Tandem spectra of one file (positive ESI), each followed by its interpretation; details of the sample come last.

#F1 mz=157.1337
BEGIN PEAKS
69.071; 20.70 C5H9+ (C3H8N2O lost)
72.045; 90.82 C3H6NO+ (C5H11N lost)
74.938; 1.09
84.081; 1.54
112.076; 100.00 C6H10NO+ (C2H7N lost)
115.964; 2.31
133.974; 1.07
142.078; 2.33
157.133; 12.51 precursor
END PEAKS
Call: C8H17N2O+; most likely C8H16N2O as [M+H]+. No structure assigned. RT = 276 s.
Candidates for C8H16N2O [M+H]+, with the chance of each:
N,N-dimethylpiperidine-1-carboxamide, CN(C)C(=O)N1CCCCC1, p=43%
other, p=57%

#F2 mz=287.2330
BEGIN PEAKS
55.055; 9.25 C4H7+
57.071; 14.60 C4H9+
74.097; 18.07 C4H12N+
101.060; 6.08 C5H9O2+
114.092; 90.87 C6H12NO+
115.095; 8.83
157.101; 7.74 C12H13+
170.154; 100.00 C10H20NO+
171.117; 9.37
185.096; 6.65
187.181; 48.46 C10H23N2O+
195.117; 6.99
199.112; 6.29
213.091; 5.87
213.127; 8.01
227.107; 6.99
241.122; 12.45
269.222; 28.64
END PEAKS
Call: The ion is C15H31N2O3+. RT = 242 s

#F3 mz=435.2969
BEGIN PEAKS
69.071; 24.94 C5H9+
74.097; 7.74 C4H12N+
95.050; 4.24 C6H7O+
96.045; 12.95 C5H6NO+
96.081; 23.03 C6H10N+
97.065; 4.54 C6H9O+
114.092; 60.69 C6H12NO+
131.118; 4.15 C6H15N2O+
164.106; 7.18
191.118; 19.25 C11H15N2O+
192.102; 100.00 C11H14NO2+
209.165; 10.08 C12H21N2O+
218.045; 9.22 C11H8NO4+
227.176; 15.42 C12H23N2O2+
228.160; 14.00 C12H22NO3+
304.202; 5.96 C17H26N3O2+
322.248; 7.99
418.271; 4.75 C23H36N3O4+ (NH3 lost)
END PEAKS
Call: Best formula C23H38N4O4 as [M+H]+; not identified further. RT = 232 s

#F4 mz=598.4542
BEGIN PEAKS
69.071; 10.04 C5H9+
96.081; 21.28 C6H10N+
113.108; 8.20 C6H13N2+
114.092; 92.82 C6H12NO+
129.091; 5.77 C7H13O2+
146.117; 7.79 C7H16NO2+
209.165; 27.10 C12H21N2O+
226.192; 6.32 C12H24N3O+
227.175; 26.25 C12H23N2O2+
228.160; 10.19 C12H22NO3+
242.175; 26.44
259.203; 10.68 C13H27N2O3+
322.250; 11.49 C18H32N3O2+
340.259; 7.62
355.260; 11.57 C19H35N2O4+
372.286; 13.89 C19H38N3O4+
485.370; 20.35
598.455; 100.00 precursor
END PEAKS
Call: C31H60N5O6+; most likely C31H59N5O6 as [M+H]+. No structure assigned. RT = 239 s.
Candidates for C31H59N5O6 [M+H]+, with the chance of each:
COC(=O)CCCCCNC(=O)CCCCCNC(=O)CCCCCNC(=O)CCCCCNC(=O)CCCCCN (in silico), p=18%
other, p=82%

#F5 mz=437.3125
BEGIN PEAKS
69.071; 4.19 C5H9+
96.081; 5.13 C6H10N+
98.061; 9.95 C5H8NO+
110.060; 8.56 C6H8NO+
114.092; 87.45 C6H12NO+
131.118; 12.54 C6H15N2O+
152.107; 83.40 C9H14NO+
166.123; 5.03 C10H16NO+
176.107; 25.20 C11H14NO+
193.134; 12.90 C11H17N2O+
194.118; 100.00 C11H16NO2+
226.191; 9.44 C12H24N3O+
227.175; 30.91 C12H23N2O2+
228.160; 12.66 C12H22NO3+
244.202; 15.98 C12H26N3O2+
306.217; 6.50
307.202; 4.13
437.313; 17.97 precursor
END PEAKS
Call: Tentative composition C23H41N4O4+. RT = 256 s

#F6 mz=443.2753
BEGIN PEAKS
69.071; 5.24 C5H9+
114.092; 100.00 C6H12NO+
115.095; 8.96
121.101; 8.34 C9H13+
132.102; 5.06 C6H14NO2+
135.081; 6.32 C9H11O+
153.091; 5.87 C9H13O2+
166.123; 9.53 C10H16NO+
167.107; 8.31 C10H15O2+
181.086; 7.15 C10H13O3+
184.133; 5.99 C10H18NO2+
185.117; 10.64 C10H17O3+
217.970; 8.67
227.175; 5.64
228.160; 16.30 C12H22NO3+
245.185; 6.73
298.201; 39.75 C16H28NO4+
425.266; 7.31 C22H37N2O6+ (H2O lost)
END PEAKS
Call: C22H39N2O7+; most likely C22H38N2O7 as [M+H]+. No structure assigned. RT = 266 s

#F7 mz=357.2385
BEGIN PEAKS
67.055; 4.04 C5H7+
69.071; 2.40
85.065; 2.74
95.050; 5.15 C6H7O+
96.081; 7.56 C6H10N+
113.060; 1.47
113.108; 2.82
114.092; 100.00 C6H12NO+
115.076; 1.70
132.102; 6.98 C6H14NO2+
207.150; 1.74
208.133; 13.87 C12H18NO2+
225.160; 2.07
227.175; 3.96
228.160; 10.38 C12H22NO3+
245.186; 3.51
321.218; 1.26
339.228; 4.33
END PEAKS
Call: C18H33N2O5+; most likely C18H32N2O5 as [M+H]+. No structure assigned. Class: Fatty Acyls. RT = 231 s.
Candidates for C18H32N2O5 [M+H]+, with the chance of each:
CC(=O)CCCC(=O)NCCCCCC(=O)NCCCCCC(=O)O (in silico), p=19%
other, p=81%

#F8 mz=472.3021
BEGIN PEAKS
69.071; 3.79
96.081; 13.24 C6H10N+
100.076; 40.43 C5H10NO+
101.060; 7.10 C5H9O2+
114.092; 100.00 C6H12NO+
118.087; 7.78 C5H12NO2+
209.165; 9.03 C12H21N2O+
210.149; 4.35 C12H20NO2+
213.160; 6.60 C11H21N2O2+
214.144; 61.04 C11H20NO3+
228.160; 36.94 C12H22NO3+
231.170; 13.09 C11H23N2O3+
309.218; 5.07 C17H29N2O3+
327.228; 57.62 C17H31N2O4+
344.254; 5.26
355.223; 6.01
454.292; 6.32 C23H40N3O6+ (H2O lost)
472.303; 4.73 precursor
END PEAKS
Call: C23H42N3O7+; most likely C23H41N3O7 as [M+H]+. No structure assigned. RT = 234 s

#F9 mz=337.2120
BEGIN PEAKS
55.055; 2.20
69.071; 12.50 C5H9+
79.055; 4.04 C6H7+
96.081; 100.00 C6H10N+
114.092; 62.79 C6H12NO+
165.055; 1.82
178.123; 8.65 C11H16NO+
180.138; 3.54
188.107; 2.15
206.118; 4.59 C12H16NO2+
207.101; 2.68
209.165; 1.83
210.149; 3.17
224.128; 2.27
228.159; 5.48 C12H22NO3+
293.222; 3.13
319.200; 2.55
337.213; 3.50 precursor
END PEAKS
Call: The ion is C18H29N2O4+. Possibly formed in the source. RT = 256 s

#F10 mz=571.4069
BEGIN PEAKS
96.081; 12.41 C6H10N+
114.092; 100.00 C6H12NO+
132.102; 6.73 C6H14NO2+
209.165; 9.89 C12H21N2O+
227.175; 12.88 C12H23N2O2+
228.159; 43.09 C12H22NO3+
245.186; 11.63 C12H25N2O3+
322.250; 5.82 C18H32N3O2+
327.229; 6.40 C17H31N2O4+
340.260; 5.91 C18H34N3O3+
341.243; 16.26
358.269; 11.63
440.313; 5.34 C23H42N3O5+
453.346; 4.72 C24H45N4O4+
454.326; 4.24
471.354; 21.51
553.396; 52.78 C29H53N4O6+ (H2O lost)
571.408; 3.92 precursor
END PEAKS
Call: C29H55N4O7+; most likely C29H54N4O7 as [M+H]+. No structure assigned. RT = 261 s.
Candidates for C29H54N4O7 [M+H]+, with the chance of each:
CC(C)(C)OC(=O)NCCCCCC(=O)NCCCCCC(=O)NCCCCCC(=O)NCCCCCC(=O)O, p=43%
other, p=57%

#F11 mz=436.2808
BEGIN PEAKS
69.071; 19.89 C5H9+
74.097; 4.00 C4H12N+
96.045; 15.69 C5H6NO+
96.081; 4.43 C6H10N+
114.092; 29.32 C6H12NO+
132.102; 2.60
164.107; 8.91 C10H14NO+
191.118; 19.35 C11H15N2O+
192.102; 100.00 C11H14NO2+
209.165; 2.71
227.175; 2.63
228.160; 33.59 C12H22NO3+
245.186; 3.86
304.202; 7.24
305.186; 3.99
341.245; 3.49
418.270; 5.19
436.281; 14.55 precursor
END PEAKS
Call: The ion is C23H38N3O5+. Class: Fatty Acyls. RT = 270 s

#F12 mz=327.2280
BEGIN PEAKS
69.071; 7.49 C5H9+
96.081; 14.90 C6H10N+
100.076; 17.79 C5H10NO+
112.076; 36.72 C6H10NO+
114.092; 100.00 C6H12NO+
126.091; 10.83 C7H12NO+
132.102; 12.46 C6H14NO2+
178.123; 38.04 C11H16NO+
182.154; 16.81 C11H20NO+
192.138; 49.71 C12H18NO+
195.149; 13.98 C11H19N2O+
196.133; 57.03 C11H18NO2+
209.165; 14.48 C12H21N2O+
210.149; 83.59 C12H20NO2+
225.160; 7.39 C12H21N2O2+
226.144; 8.84 C12H20NO3+
243.170; 10.47
327.229; 23.77 precursor
END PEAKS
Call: The ion is C17H31N2O4+. RT = 275 s

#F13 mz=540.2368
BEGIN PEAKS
60.025; 3.92 C2H3FN+
74.097; 4.17 C4H12N+
114.092; 5.67 C6H12NO+
281.096; 5.84
282.078; 8.87
295.074; 14.97
296.057; 5.07
299.105; 23.50
300.089; 6.86
377.152; 8.54
390.148; 3.86
394.179; 8.41
395.163; 24.98
408.157; 6.11
409.142; 18.62
412.190; 17.35
522.226; 7.90 C26H29FN7O4+ (H2O lost)
540.237; 100.00 precursor
END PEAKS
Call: Formula only (level 4): C26H30FN7O5, [M+H]+. RT = 257 s

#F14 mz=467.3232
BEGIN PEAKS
74.097; 3.74
83.050; 4.79 C5H7O+
96.081; 10.91 C6H10N+
111.044; 3.59
114.092; 100.00 C6H12NO+
131.118; 7.05 C6H15N2O+
206.118; 8.22 C12H16NO2+
223.145; 3.95
224.128; 15.70 C12H18NO3+
226.191; 3.72
227.176; 15.76 C12H23N2O2+
228.160; 9.36 C12H22NO3+
244.202; 7.97
336.227; 3.28
337.213; 3.38
449.312; 10.09 C24H41N4O4+ (H2O lost)
450.298; 4.42 C24H40N3O5+ (NH3 lost)
467.324; 20.48 precursor
END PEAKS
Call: The ion is C24H43N4O5+. RT = 238 s

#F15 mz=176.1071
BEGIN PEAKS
79.055; 50.78 C6H7+ (C5H7NO lost)
81.070; 12.76 C6H9+ (C5H5NO lost)
91.055; 9.26 C7H7+ (C4H7NO lost)
94.065; 11.24 C6H8N+ (C5H6O lost)
96.045; 17.02 C5H6NO+ (C6H8 lost)
98.060; 25.68 C5H8NO+ (C6H6 lost)
105.070; 8.02 C8H9+ (C3H5NO lost)
108.045; 8.31 C6H6NO+ (C5H8 lost)
110.061; 27.93 C6H8NO+ (C5H6 lost)
120.081; 13.18 C8H10N+ (C3H4O lost)
121.065; 13.15 C8H9O+ (C3H5N lost)
131.086; 32.35 C10H11+ (CH3NO lost)
134.096; 100.00 C9H12N+ (C2H2O lost)
148.075; 6.77
151.938; 8.89
152.938; 14.95
153.937; 8.20
176.106; 87.50 precursor
END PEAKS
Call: The ion is C11H14NO+. RT = 238 s

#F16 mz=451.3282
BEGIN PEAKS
69.071; 11.36 C5H9+
95.050; 19.04 C6H7O+
96.081; 66.41 C6H10N+
112.076; 11.51 C6H10NO+
113.108; 15.45 C6H13N2+
114.092; 100.00 C6H12NO+
189.139; 9.80 C12H17N2+
190.123; 7.27 C12H16NO+
207.149; 22.90 C12H19N2O+
208.133; 58.06 C12H18NO2+
209.165; 22.05 C12H21N2O+
226.192; 12.82 C12H24N3O+
227.176; 21.86 C12H23N2O2+
228.160; 30.05 C12H22NO3+
320.233; 30.44 C18H30N3O2+
321.217; 7.57
433.318; 32.10 C24H41N4O3+ (H2O lost)
451.328; 79.74 precursor
END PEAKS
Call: C24H43N4O4+; most likely C24H42N4O4 as [M+H]+. No structure assigned. RT = 234 s.
Candidates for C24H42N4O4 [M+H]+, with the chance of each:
O=C1CCCCCNC(=O)CCCCCNC(=O)CCCCCNC(=O)CCC=CCN1 (in silico), p=10%
other, p=90%

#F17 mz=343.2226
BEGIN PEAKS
57.071; 2.15
69.070; 2.04
84.081; 3.35
85.065; 3.32
96.081; 4.18 C6H10N+
100.076; 6.66 C5H10NO+
111.044; 2.38
114.092; 100.00 C6H12NO+
115.095; 8.11
128.071; 16.37 C6H10NO2+
146.081; 6.23 C6H12NO3+
206.117; 2.83
223.145; 3.13
224.128; 9.63 C12H18NO3+
241.155; 4.23 C12H21N2O3+
242.138; 10.49
259.165; 7.84
325.212; 7.64
END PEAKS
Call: C17H31N2O5+; most likely C17H30N2O5 as [M+H]+. No structure assigned. RT = 258 s

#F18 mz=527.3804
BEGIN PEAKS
96.081; 7.40 C6H10N+
113.108; 3.83
114.092; 100.00 C6H12NO+
132.102; 3.52
209.165; 8.31 C12H21N2O+
219.144; 2.52
227.176; 8.36 C12H23N2O2+
228.159; 32.96 C12H22NO3+
245.186; 5.69 C12H25N2O3+
322.247; 3.42
340.260; 4.80 C18H34N3O3+
341.243; 19.52
358.269; 6.33
396.286; 3.02
453.344; 3.75
454.327; 7.84
509.370; 2.53
527.382; 6.66 precursor
END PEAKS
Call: C27H51N4O6+; most likely C27H50N4O6 as [M+H]+. No structure assigned. Class: Fatty Acyls. RT = 278 s.
Candidates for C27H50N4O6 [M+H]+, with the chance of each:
CCC(=O)NCCCCCC(=O)NCCCCCC(=O)NCCCCCC(=O)NCCCCCC(=O)O (in silico), p=22%
other, p=78%

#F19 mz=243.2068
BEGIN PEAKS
57.071; 7.01 C4H9+
71.086; 1.92
72.045; 8.18 C3H6NO+
85.065; 4.64 C5H9O+
96.081; 2.17
112.112; 2.64
114.092; 100.00 C6H12NO+
141.139; 5.99 C8H17N2+
142.123; 75.24 C8H16NO+
159.149; 42.21 C8H19N2O+ (C5H8O lost)
225.196; 1.37
243.207; 10.02 precursor
END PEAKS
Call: C13H27N2O2+; most likely C13H26N2O2 as [M+H]+. No structure assigned. Class: Fatty Acyls. RT = 261 s

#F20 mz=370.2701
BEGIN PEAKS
67.055; 27.76 C5H7+
69.071; 5.26 C5H9+
95.050; 39.11 C6H7O+
96.081; 53.71 C6H10N+
113.108; 3.09
114.092; 96.63 C6H12NO+
127.075; 8.45 C7H11O2+
131.118; 15.60 C6H15N2O+
149.060; 5.69 C9H9O2+
190.123; 5.44 C12H16NO+
191.107; 6.62 C12H15O2+
207.149; 12.45 C12H19N2O+
208.133; 100.00 C12H18NO2+
227.176; 10.20 C12H23N2O2+
244.202; 2.96
320.233; 3.69
321.217; 6.74 C18H29N2O3+ (CH7NO lost)
338.244; 29.64
END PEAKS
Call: C19H36N3O4+; most likely C19H35N3O4 as [M+H]+. No structure assigned. RT = 240 s

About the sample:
Source given for the study: environmental samples
Mass spectrometer: Q Exactive
Preparation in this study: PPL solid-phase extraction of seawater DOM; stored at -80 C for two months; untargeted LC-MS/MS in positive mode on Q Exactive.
Setting: shipboard incubation experiment
Material: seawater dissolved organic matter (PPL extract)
Method: LC-MS/MS positive mode, Q Exactive
Data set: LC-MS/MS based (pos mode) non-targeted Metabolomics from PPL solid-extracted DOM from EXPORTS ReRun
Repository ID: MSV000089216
